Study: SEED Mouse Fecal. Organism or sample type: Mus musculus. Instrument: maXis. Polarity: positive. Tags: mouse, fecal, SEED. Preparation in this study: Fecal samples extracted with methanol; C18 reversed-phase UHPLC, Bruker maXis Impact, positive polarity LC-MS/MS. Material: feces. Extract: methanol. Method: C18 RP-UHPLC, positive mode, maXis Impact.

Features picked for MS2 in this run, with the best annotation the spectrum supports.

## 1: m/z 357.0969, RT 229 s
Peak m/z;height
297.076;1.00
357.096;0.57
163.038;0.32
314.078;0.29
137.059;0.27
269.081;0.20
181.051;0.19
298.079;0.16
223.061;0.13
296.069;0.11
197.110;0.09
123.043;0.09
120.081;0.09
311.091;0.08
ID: The ion is C19H17O7+.
Peak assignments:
123.043: C7H7O2+
137.059: C8H9O2+
163.038: C9H7O3+
223.061: C11H11O5+
269.081: C16H13O4+
297.076: C17H13O5+
311.091: C18H15O5+
357.096: C19H17O7+ precursor

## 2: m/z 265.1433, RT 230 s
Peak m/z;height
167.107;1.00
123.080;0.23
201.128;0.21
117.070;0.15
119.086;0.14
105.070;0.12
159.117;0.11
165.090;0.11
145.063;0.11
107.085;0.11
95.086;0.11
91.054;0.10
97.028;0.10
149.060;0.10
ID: The ion is C15H21O4+.
Peak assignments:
91.054: C7H7+
95.086: C7H11+
97.028: C5H5O2+
105.070: C8H9+
107.085: C8H11+
117.070: C9H9+
119.086: C9H11+
123.080: C8H11O+
145.063: C10H9O+
149.060: C9H9O2+
159.117: C12H15+
165.090: C10H13O2+
167.107: C10H15O2+
201.128: C14H17O+

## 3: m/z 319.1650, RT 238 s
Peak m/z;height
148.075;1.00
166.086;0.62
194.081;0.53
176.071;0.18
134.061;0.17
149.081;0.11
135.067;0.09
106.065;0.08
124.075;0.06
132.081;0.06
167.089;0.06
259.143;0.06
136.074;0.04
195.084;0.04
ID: C17H23N2O4+; most likely C17H22N2O4 as [M+H]+. No structure assigned.
Peak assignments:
106.065: C7H8N+
124.075: C7H10NO+
132.081: C9H10N+
134.061: C8H8NO+
136.074: C8H10NO+
148.075: C9H10NO+
166.086: C9H12NO2+
176.071: C10H10NO2+
194.081: C10H12NO3+
259.143: C15H19N2O2+

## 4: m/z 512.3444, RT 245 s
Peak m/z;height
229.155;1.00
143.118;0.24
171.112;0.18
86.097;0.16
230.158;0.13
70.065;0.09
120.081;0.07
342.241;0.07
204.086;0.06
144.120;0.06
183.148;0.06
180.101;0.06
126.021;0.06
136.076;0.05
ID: C25H46N5O6+; most likely C25H45N5O6 as [M+H]+. No structure assigned.
Peak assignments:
70.065: C4H8N+
86.097: C5H12N+
136.076: C8H10NO+
143.118: C7H15N2O+
171.112: C8H15N2O2+
180.101: C10H14NO2+
183.148: C10H19N2O+
229.155: C11H21N2O3+

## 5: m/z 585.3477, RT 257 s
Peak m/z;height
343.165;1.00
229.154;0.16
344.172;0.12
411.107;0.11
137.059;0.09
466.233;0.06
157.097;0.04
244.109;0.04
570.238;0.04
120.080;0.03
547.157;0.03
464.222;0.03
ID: Not annotated.
